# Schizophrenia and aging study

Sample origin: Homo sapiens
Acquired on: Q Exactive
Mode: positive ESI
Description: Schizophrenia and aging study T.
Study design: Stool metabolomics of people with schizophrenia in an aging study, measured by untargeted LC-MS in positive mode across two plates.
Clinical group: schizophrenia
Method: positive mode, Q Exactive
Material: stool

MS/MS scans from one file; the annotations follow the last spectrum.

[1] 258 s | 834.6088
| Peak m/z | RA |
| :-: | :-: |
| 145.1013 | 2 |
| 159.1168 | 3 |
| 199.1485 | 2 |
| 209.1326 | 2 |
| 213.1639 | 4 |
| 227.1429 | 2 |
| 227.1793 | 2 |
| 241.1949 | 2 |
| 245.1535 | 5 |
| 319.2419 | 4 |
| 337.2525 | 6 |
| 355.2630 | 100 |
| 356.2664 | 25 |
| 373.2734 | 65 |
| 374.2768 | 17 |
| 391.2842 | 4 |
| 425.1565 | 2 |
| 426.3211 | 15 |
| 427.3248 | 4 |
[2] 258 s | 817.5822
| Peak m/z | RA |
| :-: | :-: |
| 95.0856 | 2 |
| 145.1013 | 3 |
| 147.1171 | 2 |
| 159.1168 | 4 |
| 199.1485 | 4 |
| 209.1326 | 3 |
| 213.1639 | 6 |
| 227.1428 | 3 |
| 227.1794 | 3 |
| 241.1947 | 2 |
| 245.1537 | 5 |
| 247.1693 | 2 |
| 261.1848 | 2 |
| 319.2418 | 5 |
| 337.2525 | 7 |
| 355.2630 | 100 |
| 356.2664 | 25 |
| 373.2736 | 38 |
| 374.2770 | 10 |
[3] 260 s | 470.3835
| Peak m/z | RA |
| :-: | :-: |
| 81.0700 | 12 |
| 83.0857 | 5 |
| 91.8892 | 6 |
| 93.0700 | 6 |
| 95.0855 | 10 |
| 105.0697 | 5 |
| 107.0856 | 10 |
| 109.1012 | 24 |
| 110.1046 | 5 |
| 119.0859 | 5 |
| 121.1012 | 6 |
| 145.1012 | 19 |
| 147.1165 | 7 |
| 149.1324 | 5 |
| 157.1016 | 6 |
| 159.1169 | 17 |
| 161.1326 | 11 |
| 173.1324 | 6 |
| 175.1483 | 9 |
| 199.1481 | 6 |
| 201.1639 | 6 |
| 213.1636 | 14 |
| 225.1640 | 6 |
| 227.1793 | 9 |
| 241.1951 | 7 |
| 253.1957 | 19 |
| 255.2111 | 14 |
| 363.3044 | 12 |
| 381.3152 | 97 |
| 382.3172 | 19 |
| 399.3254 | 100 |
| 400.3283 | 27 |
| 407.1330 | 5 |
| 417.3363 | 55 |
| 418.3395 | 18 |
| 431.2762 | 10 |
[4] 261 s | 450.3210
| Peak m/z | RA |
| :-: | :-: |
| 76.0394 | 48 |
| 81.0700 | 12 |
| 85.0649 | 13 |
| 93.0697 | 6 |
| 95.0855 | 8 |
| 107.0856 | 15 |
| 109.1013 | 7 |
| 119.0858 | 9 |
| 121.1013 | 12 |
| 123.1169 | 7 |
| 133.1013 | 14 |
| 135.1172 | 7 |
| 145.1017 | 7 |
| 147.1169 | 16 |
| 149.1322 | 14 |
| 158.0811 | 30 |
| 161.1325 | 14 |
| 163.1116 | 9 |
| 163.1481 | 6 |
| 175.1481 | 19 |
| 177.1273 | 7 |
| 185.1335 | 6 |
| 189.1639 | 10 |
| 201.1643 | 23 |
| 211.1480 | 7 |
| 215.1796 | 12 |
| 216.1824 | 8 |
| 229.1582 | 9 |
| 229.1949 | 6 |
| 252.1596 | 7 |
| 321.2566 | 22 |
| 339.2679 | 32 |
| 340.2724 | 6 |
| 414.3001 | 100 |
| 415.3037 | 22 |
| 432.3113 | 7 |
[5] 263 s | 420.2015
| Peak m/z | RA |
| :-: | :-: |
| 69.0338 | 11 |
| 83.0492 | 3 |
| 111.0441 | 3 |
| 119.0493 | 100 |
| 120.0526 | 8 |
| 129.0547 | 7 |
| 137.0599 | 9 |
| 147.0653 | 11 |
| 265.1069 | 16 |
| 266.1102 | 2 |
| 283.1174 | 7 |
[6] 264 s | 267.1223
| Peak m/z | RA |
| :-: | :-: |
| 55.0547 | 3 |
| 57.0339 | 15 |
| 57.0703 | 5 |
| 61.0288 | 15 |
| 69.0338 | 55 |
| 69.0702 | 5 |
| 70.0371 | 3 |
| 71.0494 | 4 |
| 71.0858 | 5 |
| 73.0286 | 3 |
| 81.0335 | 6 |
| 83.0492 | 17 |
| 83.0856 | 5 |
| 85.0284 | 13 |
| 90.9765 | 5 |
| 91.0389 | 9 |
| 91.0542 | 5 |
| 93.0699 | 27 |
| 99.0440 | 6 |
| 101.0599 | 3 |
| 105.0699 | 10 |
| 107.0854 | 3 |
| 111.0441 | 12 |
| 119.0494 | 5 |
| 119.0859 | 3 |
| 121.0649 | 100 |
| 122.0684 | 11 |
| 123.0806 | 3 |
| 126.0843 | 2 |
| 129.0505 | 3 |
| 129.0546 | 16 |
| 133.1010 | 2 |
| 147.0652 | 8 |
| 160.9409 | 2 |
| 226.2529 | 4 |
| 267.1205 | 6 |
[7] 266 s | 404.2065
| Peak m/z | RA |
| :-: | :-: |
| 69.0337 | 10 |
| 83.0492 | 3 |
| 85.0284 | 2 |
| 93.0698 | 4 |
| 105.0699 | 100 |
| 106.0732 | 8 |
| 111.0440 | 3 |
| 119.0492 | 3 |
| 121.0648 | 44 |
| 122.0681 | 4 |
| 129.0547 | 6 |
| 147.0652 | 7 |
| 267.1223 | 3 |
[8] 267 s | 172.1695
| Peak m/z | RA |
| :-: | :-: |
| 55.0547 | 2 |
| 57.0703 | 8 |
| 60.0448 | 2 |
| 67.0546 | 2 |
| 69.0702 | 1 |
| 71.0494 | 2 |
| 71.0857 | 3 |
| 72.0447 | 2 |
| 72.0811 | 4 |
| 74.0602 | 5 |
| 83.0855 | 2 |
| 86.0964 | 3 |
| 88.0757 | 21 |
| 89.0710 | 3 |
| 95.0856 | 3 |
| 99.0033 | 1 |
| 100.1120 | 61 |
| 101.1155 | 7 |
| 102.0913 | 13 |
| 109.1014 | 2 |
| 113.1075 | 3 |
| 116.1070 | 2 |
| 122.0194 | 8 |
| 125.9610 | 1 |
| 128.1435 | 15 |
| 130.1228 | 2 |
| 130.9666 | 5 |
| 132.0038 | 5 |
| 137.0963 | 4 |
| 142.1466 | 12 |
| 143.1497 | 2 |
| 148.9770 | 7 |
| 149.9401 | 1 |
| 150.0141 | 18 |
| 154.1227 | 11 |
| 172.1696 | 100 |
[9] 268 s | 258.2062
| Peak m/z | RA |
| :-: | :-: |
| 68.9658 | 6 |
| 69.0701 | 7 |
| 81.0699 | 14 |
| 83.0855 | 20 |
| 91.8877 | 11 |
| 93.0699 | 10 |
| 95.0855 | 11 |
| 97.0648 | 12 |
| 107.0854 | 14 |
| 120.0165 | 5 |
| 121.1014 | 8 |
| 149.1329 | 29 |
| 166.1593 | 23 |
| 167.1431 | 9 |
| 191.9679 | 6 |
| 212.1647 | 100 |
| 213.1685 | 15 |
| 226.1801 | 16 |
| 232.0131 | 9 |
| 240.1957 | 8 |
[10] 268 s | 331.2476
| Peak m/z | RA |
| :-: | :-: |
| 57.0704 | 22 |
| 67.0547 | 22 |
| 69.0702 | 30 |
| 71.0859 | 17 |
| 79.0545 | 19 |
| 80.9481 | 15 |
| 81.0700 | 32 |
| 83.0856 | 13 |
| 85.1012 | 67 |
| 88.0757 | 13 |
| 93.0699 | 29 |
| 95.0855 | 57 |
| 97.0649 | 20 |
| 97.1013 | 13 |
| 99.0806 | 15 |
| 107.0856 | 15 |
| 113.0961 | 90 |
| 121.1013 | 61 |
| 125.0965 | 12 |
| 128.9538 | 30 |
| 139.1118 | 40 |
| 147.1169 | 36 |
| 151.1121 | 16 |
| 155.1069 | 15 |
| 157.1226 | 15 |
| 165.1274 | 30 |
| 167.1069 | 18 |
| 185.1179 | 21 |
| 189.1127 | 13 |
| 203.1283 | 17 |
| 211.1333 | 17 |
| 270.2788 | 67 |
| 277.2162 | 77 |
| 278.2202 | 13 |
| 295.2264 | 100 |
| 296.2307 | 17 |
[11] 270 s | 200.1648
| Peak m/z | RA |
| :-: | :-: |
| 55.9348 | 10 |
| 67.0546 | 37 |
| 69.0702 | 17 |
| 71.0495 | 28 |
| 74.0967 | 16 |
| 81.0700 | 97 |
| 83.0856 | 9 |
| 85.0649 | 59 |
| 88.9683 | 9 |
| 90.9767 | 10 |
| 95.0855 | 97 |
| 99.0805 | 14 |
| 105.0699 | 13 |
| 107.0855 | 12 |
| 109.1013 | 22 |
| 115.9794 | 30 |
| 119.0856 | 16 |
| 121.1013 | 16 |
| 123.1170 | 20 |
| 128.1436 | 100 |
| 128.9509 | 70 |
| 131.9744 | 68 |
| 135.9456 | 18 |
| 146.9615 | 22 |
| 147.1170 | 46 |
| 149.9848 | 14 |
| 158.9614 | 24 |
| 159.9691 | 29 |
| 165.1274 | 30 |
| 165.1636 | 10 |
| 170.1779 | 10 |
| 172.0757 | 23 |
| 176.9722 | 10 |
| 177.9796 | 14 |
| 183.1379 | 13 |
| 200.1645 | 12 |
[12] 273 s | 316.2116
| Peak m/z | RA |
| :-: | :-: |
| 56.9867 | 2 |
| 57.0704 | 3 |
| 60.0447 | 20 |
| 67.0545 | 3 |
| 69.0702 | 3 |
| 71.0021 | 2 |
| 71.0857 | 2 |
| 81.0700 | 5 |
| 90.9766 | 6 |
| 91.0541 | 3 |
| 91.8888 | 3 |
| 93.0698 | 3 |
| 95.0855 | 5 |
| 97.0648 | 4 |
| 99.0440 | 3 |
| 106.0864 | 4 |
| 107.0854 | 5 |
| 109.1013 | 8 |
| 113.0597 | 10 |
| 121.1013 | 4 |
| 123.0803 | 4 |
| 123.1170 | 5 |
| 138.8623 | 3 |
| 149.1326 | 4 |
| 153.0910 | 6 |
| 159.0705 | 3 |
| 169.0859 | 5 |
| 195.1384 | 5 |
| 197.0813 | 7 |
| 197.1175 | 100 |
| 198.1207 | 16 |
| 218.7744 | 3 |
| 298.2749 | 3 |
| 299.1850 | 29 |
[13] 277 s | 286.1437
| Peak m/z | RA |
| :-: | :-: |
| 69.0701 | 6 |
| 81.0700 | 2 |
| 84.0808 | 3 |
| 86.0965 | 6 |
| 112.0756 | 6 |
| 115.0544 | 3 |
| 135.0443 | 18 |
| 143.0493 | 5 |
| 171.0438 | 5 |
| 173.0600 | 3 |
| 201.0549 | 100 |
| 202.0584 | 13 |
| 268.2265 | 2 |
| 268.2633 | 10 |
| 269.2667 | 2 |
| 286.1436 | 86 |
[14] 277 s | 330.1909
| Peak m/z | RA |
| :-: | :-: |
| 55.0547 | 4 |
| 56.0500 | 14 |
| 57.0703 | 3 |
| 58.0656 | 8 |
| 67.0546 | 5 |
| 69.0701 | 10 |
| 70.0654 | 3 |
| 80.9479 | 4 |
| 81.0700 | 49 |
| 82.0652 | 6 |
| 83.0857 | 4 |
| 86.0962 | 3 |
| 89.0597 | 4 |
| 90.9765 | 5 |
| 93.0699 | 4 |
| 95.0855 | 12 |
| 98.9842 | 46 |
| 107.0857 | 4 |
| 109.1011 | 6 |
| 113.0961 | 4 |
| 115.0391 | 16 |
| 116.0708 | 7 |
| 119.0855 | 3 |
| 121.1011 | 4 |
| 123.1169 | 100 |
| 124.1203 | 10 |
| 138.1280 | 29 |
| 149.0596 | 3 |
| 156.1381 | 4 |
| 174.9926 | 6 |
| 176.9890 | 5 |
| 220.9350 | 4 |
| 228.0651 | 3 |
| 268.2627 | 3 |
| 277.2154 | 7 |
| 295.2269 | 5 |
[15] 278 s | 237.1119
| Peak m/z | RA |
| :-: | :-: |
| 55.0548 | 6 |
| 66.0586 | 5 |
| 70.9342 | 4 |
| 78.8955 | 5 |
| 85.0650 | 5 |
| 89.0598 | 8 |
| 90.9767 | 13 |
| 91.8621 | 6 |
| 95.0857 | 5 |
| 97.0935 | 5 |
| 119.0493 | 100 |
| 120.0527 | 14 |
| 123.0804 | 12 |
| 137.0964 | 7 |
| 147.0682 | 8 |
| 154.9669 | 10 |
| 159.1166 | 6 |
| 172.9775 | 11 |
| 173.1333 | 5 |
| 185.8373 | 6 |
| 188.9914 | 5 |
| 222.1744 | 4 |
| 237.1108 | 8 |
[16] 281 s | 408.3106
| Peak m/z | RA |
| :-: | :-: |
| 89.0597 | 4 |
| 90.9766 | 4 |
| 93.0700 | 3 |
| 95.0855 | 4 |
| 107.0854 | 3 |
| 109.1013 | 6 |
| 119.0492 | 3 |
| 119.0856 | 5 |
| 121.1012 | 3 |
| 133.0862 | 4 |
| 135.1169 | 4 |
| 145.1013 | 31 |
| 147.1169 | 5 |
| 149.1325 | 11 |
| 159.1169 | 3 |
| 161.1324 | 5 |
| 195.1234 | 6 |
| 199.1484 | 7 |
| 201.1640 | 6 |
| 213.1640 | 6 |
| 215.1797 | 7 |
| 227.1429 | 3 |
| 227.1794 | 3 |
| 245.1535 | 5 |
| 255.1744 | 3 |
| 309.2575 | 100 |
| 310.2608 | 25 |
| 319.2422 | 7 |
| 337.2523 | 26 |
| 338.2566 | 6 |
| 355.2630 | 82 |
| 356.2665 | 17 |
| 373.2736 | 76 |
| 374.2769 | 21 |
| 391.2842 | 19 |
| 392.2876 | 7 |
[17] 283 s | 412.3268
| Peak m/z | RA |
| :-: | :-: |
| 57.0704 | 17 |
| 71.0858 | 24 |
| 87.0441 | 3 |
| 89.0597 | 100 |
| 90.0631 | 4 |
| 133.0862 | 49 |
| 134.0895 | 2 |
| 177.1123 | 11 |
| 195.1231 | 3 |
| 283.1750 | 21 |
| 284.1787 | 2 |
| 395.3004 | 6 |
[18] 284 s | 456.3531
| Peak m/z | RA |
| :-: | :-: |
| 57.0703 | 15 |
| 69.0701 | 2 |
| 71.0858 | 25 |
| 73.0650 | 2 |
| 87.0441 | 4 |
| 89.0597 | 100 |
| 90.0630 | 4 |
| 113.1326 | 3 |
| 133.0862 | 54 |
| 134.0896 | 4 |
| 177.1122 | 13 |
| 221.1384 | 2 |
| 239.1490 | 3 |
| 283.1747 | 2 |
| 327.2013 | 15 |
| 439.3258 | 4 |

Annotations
1 (834.6088): Ion formula C48H84NO10+; adduct and structure open.
Peak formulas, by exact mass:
  213.1639: C16H21+
  245.1535: C16H21O2+
  319.2419: C24H31+
  337.2525: C24H33O+
  355.2630: C24H35O2+
  373.2734: C24H37O3+
  391.2842: C24H39O4+
  426.3211: C24H44NO5+
2 (817.5822): Ion formula C48H81O10+; adduct and structure open. Likely class: Steroids and steroid derivatives.
Chance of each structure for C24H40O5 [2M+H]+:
  30% cholic acid, CC(CCC(=O)O)C1CCC2C3C(O)CC4CC(O)CCC4(C)C3CC(O)C12C
  70% none of these
Peak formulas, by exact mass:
  159.1168: C12H15+
  213.1639: C16H21+
  245.1537: C16H21O2+
  319.2418: C24H31+
  337.2525: C24H33O+
  355.2630: C24H35O2+
  373.2736: C24H37O3+
3 (470.3835): C27H52NO5+; most likely C27H48O5 as [M+NH4]+. No structure assigned. Likely class: Steroids and steroid derivatives.
Chance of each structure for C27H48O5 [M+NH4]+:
  14% 5beta-Bufol, CC(CCCC(C)(O)CO)C1CCC2C3C(O)CC4CC(O)CCC4(C)C3CC(O)C12C
  8% 5b-Cholestane-3a,7a,12a,24,25-pentol, CC(CCC(O)C(C)(C)O)C1CCC2C3C(O)CC4CC(O)CCC4(C)C3CC(O)C12C
  5% 5b-Cholestane-3a,7a,12a,23R,25-pentol, CC(CC(O)CC(C)(C)O)C1CCC2C3C(O)CC4CC(O)CCC4(C)C3CC(O)C12C
  4% 5beta-cholestane-3alpha,7alpha,12alpha,24,26-pentol, CC(CO)C(O)CCC(C)C1CCC2C3C(O)CC4CC(O)CCC4(C)C3CC(O)C12C
  69% none of these
Peak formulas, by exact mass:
  81.0700: C6H9+
  83.0857: C6H11+
  93.0700: C7H9+
  95.0855: C7H11+
  105.0697: C8H9+
  107.0856: C8H11+
  109.1012: C8H13+
  119.0859: C9H11+
  121.1012: C9H13+
  145.1012: C11H13+
  147.1165: C11H15+
  149.1324: C11H17+
  157.1016: C12H13+
  159.1169: C12H15+
  161.1326: C12H17+
  173.1324: C13H17+
  175.1483: C13H19+
  199.1481: C15H19+
  201.1639: C15H21+
  213.1636: C16H21+
  225.1640: C17H21+
  227.1793: C17H23+
  241.1951: C18H25+
  253.1957: C19H25+
  255.2111: C19H27+
  381.3152: C27H41O+ (loss of H11NO4)
  399.3254: C27H43O2+ (loss of H9NO3)
  417.3363: C27H45O3+ (loss of 2 H2O + NH3)
4 (450.3210): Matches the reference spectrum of Glycoursodeoxycholic acid. Formula C26H43NO5, ion [M+H]+, structure CC(CCC(=O)NCC(=O)O)C1CCC2C3C(O)CC4CC(O)CCC4(C)C3CCC12C.
Peak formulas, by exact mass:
  76.0394: C2H6NO2+
  81.0700: C6H9+
  85.0649: C5H9O+
  93.0697: C7H9+
  95.0855: C7H11+
  107.0856: C8H11+
  109.1013: C8H13+
  119.0858: C9H11+
  121.1013: C9H13+
  133.1013: C10H13+
  135.1172: C10H15+
  145.1017: C11H13+
  147.1169: C11H15+
  149.1322: C11H17+
  158.0811: C7H12NO3+ (*C(C)CCC(=O)NCC(=O)O)
  161.1325: C12H17+
  163.1116: C11H15O+
  163.1481: C12H19+
  175.1481: C13H19+
  177.1273: C12H17O+
  185.1335: C14H17+
  189.1639: C14H21+
  201.1643: C15H21+
  211.1480: C16H19+
  215.1796: C16H23+
  229.1582: C16H21O+
  229.1949: C17H25+
  252.1596: C14H22NO3+ (loss of C12H22O2)
  339.2679: C24H35O+ (loss of C2H9NO4)
  414.3001: C26H40NO3+ (loss of 2 H2O)
  432.3113: C26H42NO4+ (loss of H2O)
5 (420.2015): C22H30NO7+; most likely C22H26O7 as [M+NH4]+. No structure assigned. Likely class: Benzene and substituted derivatives.
Peak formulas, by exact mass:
  69.0338: C4H5O+
  119.0493: C8H7O+
  129.0547: C6H9O3+
  137.0599: C8H9O2+
  147.0653: C6H11O4+
  265.1069: C14H17O5+ (loss of C8H13NO2)
  283.1174: C14H19O6+ (loss of C8H11NO)
6 (267.1223): Ion formula C14H19O5+; adduct and structure open.
Chance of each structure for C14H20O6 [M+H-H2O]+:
  6% Cc1ccc(C2OC(CO)C(O)C(C(O)CO)O2)cc1
  6% Cc1ccc(C2OCC(O)C(C(O)C(O)CO)O2)cc1
  88% none of these
Peak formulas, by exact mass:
  57.0339: C3H5O+
  57.0703: C4H9+
  61.0288: C2H5O2+
  69.0338: C4H5O+ (loss of C10H14O4)
  69.0702: C5H9+ (loss of C9H10O5)
  71.0858: C5H11+ (loss of C9H8O5)
  81.0335: C5H5O+ (loss of C9H14O4)
  83.0492: C5H7O+ (loss of C9H12O4)
  83.0856: C6H11+ (loss of C8H8O5)
  85.0284: C4H5O2+ (loss of C10H14O3)
  91.0389: C3H7O3+ (loss of C11H12O2)
  91.0542: C7H7+ (loss of C7H12O5)
  93.0699: C7H9+ (loss of C7H10O5)
  99.0440: C5H7O2+ (loss of C9H12O3)
  105.0699: C8H9+ (loss of C6H10O5)
  111.0441: C6H7O2+ (loss of C8H12O3)
  119.0494: C8H7O+ (loss of C6H12O4)
  121.0649: C8H9O+ (loss of C6H10O4)
  129.0546: C6H9O3+ (loss of C8H10O2)
  147.0652: C6H11O4+ (loss of C8H8O)
  267.1205: C14H19O5+ (precursor)
7 (404.2065): C22H30NO6+; most likely C22H26O6 as [M+NH4]+. No structure assigned.
Chance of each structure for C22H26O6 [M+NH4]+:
  47% Cc1ccc(C2OC3COC(c4ccc(C)cc4)OC3C(C(O)CO)O2)cc1
  9% Cc1ccc(C2OCC(C(O)C(O)C3COC(c4ccc(C)cc4)O3)O2)cc1
  4% Cc1ccccc1C1OC2COC(c3ccccc3C)OC2C(C(O)CO)O1
  3% Cc1ccc(C2OCC(C3OC(c4ccc(C)cc4)OC3C(O)CO)O2)cc1
  37% none of these
Peak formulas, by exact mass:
  69.0337: C4H5O+
  93.0698: C7H9+
  105.0699: C8H9+
  121.0648: C8H9O+
  129.0547: C6H9O3+
  147.0652: C6H11O4+
8 (172.1695): C10H22NO+; most likely C10H21NO as [M+H]+. No structure assigned.
Chance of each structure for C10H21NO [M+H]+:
  8% N,N-Dimethyloctanamide, CCCCCCCC(=O)N(C)C
  5% N-pentylpentanamide, CCCCCNC(=O)CCCC
  5% Decanamide, CCCCCCCCCC(N)=O
  82% none of these
Peak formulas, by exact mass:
  57.0703: C4H9+ (loss of C6H13NO)
  71.0857: C5H11+ (loss of C5H11NO)
  72.0811: C4H10N+ (loss of C6H12O)
  74.0602: C3H8NO+ (loss of C7H14)
  86.0964: C5H12N+ (loss of C5H10O)
  88.0757: C4H10NO+ (loss of C6H12)
  95.0856: C7H11+ (loss of C3H11NO)
  100.1120: C6H14N+ (loss of C4H8O)
  102.0913: C5H12NO+ (loss of C5H10)
  128.1435: C8H18N+ (loss of C2H4O)
  172.1696: C10H22NO+ (precursor)
9 (258.2062): C14H28NO3+; most likely C14H27NO3 as [M+H]+. No structure assigned.
Chance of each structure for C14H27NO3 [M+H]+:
  8% 12-(dimethylamino)-12-oxododecanoic acid, CN(C)C(=O)CCCCCCCCCCC(=O)O
  4% CCOC(=O)CCCCCCCCCCC(N)=O (in silico)
  3% 12-(ethylamino)-12-oxododecanoic acid, CCNC(=O)CCCCCCCCCCC(=O)O
  85% none of these
Peak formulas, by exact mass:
  69.0701: C5H9+ (loss of C9H19NO3)
  81.0699: C6H9+ (loss of C8H19NO3)
  83.0855: C6H11+ (loss of C8H17NO3)
  93.0699: C7H9+ (loss of C7H19NO3)
  95.0855: C7H11+ (loss of C7H17NO3)
  97.0648: C6H9O+ (loss of C8H19NO2)
  107.0854: C8H11+ (loss of C6H17NO3)
  121.1014: C9H13+ (loss of C5H15NO3)
  149.1329: C11H17+ (loss of C3H11NO3)
  166.1593: C11H20N+ (loss of C3H8O3)
  167.1431: C11H19O+ (loss of C3H9NO2)
  212.1647: C12H22NO2+ (loss of C2H6O)
  226.1801: C13H24NO2+ (loss of CH4O)
  240.1957: C14H26NO2+ (loss of H2O)
10 (331.2476): C18H35O5+; most likely C18H34O5 as [M+H]+. No structure assigned.
Peak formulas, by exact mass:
  57.0704: C4H9+
  67.0547: C5H7+
  69.0702: C5H9+
  71.0859: C5H11+
  79.0545: C6H7+
  81.0700: C6H9+
  83.0856: C6H11+
  85.1012: C6H13+
  93.0699: C7H9+
  95.0855: C7H11+
  97.0649: C6H9O+
  97.1013: C7H13+
  99.0806: C6H11O+
  107.0856: C8H11+
  113.0961: C7H13O+
  121.1013: C9H13+
  125.0965: C8H13O+
  139.1118: C9H15O+ (loss of C9H20O4)
  147.1169: C11H15+ (loss of C7H20O5)
  151.1121: C10H15O+ (loss of C8H20O4)
  155.1069: C9H15O2+ (loss of C9H20O3)
  157.1226: C9H17O2+ (loss of C9H18O3)
  165.1274: C11H17O+ (loss of C7H18O4)
  167.1069: C10H15O2+ (loss of C8H20O3)
  185.1179: C10H17O3+ (loss of C8H18O2)
  189.1127: C9H17O4+ (loss of C9H18O)
  203.1283: C10H19O4+ (loss of C8H16O)
  277.2162: C18H29O2+ (loss of 3 H2O)
  295.2264: C18H31O3+ (loss of 2 H2O)
11 (200.1648): Ion formula C11H22NO2+; adduct and structure open.
Peak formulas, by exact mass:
  67.0546: C5H7+ (loss of C6H15NO2)
  69.0702: C5H9+ (loss of C6H13NO2)
  71.0495: C4H7O+ (loss of C7H15NO)
  81.0700: C6H9+ (loss of C5H13NO2)
  83.0856: C6H11+ (loss of C5H11NO2)
  85.0649: C5H9O+ (loss of C6H13NO)
  95.0855: C7H11+ (loss of C4H11NO2)
  99.0805: C6H11O+ (loss of C5H11NO)
  105.0699: C8H9+ (loss of C3H13NO2)
  107.0855: C8H11+ (loss of C3H11NO2)
  109.1013: C8H13+ (loss of C3H9NO2)
  119.0856: C9H11+ (loss of C2H11NO2)
  121.1013: C9H13+ (loss of C2H9NO2)
  123.1170: C9H15+ (loss of C2H7NO2)
  147.1170: C11H15+ (loss of 2 H2O + NH3)
  165.1274: C11H17O+ (loss of H2O + NH3)
  183.1379: C11H19O2+ (loss of NH3)
  200.1645: C11H22NO2+ (precursor)
12 (316.2116): Ion formula C16H30NO5+; adduct and structure open.
Peak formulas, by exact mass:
  81.0700: C6H9+
  95.0855: C7H11+
  107.0854: C8H11+
  109.1013: C8H13+
  113.0597: C6H9O2+
  121.1013: C9H13+ (loss of C7H17NO5)
  123.1170: C9H15+ (loss of C7H15NO5)
  149.1326: C11H17+ (loss of C5H13NO5)
  153.0910: C9H13O2+ (loss of C7H17NO3)
  169.0859: C9H13O3+ (loss of C7H17NO2)
  195.1384: C12H19O2+ (loss of C4H11NO3)
  197.1175: C11H17O3+ (loss of C5H13NO2)
  299.1850: C16H27O5+ (loss of NH3)
13 (286.1437): Putatively Piperine (C17H19NO3, [M+H]+): O=C(C=CC=Cc1ccc2c(c1)OCO2)N1CCCCC1 Regioisomers cannot be ruled out by MS2.
Peak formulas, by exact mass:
  69.0701: C5H9+
  84.0808: C5H10N+ tetrahydropyridinium (piperidine type)
  86.0965: C5H12N+ (*N1CCCCC1)
  112.0756: C6H10NO+ (*C(=O)N1CCCCC1)
  115.0544: C9H7+ (loss of C8H13NO3)
  135.0443: C8H7O2+ (loss of C9H13NO)
  143.0493: C10H7O+ (loss of C7H13NO2)
  171.0438: C11H7O2+ (loss of C6H13NO)
  173.0600: C11H9O2+ (*C=CC=Cc1ccc2c(c1)OCO2)
  201.0549: C12H9O3+ (*C(=O)C=CC=Cc1ccc2c(c1)OCO2)
  286.1436: C17H20NO3+ (precursor)
14 (330.1909): C16H28NO6+; most likely C16H27NO6 as [M+H]+. No structure assigned. Likely class: Fatty Acyls.
Peak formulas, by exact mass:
  55.0547: C4H7+
  56.0500: C3H6N+
  58.0656: C3H8N+
  67.0546: C5H7+
  69.0701: C5H9+
  81.0700: C6H9+
  82.0652: C5H8N+
  83.0857: C6H11+
  93.0699: C7H9+
  95.0855: C7H11+
  107.0857: C8H11+
  109.1011: C8H13+
  113.0961: C7H13O+
  115.0391: C5H7O3+
  116.0708: C5H10NO2+
  121.1011: C9H13+
  123.1169: C9H15+
  138.1280: C9H16N+ (loss of C7H12O6)
  156.1381: C9H18NO+ (loss of C7H10O5)
15 (237.1119): C13H17O4+; most likely C13H16O4 as [M+H]+. No structure assigned. Likely class: Benzene and substituted derivatives.
Peak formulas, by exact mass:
  55.0548: C4H7+ (loss of C9H10O4)
  85.0650: C5H9O+ (loss of C8H8O3)
  89.0598: C4H9O2+ (loss of C9H8O2)
  95.0857: C7H11+ (loss of C6H6O4)
  119.0493: C8H7O+ (loss of C5H10O3)
  123.0804: C8H11O+ (loss of C5H6O3)
  137.0964: C9H13O+ (loss of C4H4O3)
  159.1166: C12H15+ (loss of CH2O4)
  237.1108: C13H17O4+ (precursor)
16 (408.3106): Level 3: C24H38O4 | [M+NH4]+ | 12-Ketolithocholic acid or isomer | CC(CCC(=O)O)C1CCC2C3CCC4CC(O)CCC4(C)C3CC(=O)C12C. (Lipids and lipid-like molecules / Steroids and steroid derivatives).
Peak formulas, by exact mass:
  107.0854: C8H11+
  109.1013: C8H13+
  309.2575: C23H33+ (loss of CH9NO4)
  337.2523: C24H33O+ (loss of H9NO3)
  355.2630: C24H35O2+ (loss of 2 H2O + NH3)
  373.2736: C24H37O3+ (loss of H2O + NH3)
  391.2842: C24H39O4+ (loss of NH3)
17 (412.3268): C20H46NO7+; most likely C20H42O7 as [M+NH4]+. No structure assigned. Likely class: Organooxygen compounds.
Chance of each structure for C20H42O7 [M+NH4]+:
  47% CCCCCCCCOCCOCCOCCOCCOCCOCCO
  4% CCCCC(CC)COCCOCCOCCOCCOCCOCCO
  49% none of these
Peak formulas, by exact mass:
  57.0704: C4H9+
  71.0858: C5H11+
  89.0597: C4H9O2+
  133.0862: C6H13O3+
  177.1123: C8H17O4+
  283.1750: C12H27O7+ (loss of C8H19N)
  395.3004: C20H43O7+ (loss of NH3)
18 (456.3531): C22H50NO8+; most likely C22H46O8 as [M+NH4]+. No structure assigned. Likely class: Organooxygen compounds.
Chance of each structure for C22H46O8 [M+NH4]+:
  47% CCCCCCCCOCCOCCOCCOCCOCCOCCOCCO
  9% CCCCC(CC)COCCOCCOCCOCCOCCOCCOCCO
  44% none of these
Peak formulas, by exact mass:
  57.0703: C4H9+
  71.0858: C5H11+
  89.0597: C4H9O2+
  133.0862: C6H13O3+
  177.1122: C8H17O4+
  327.2013: C14H31O8+ (loss of C8H19N)
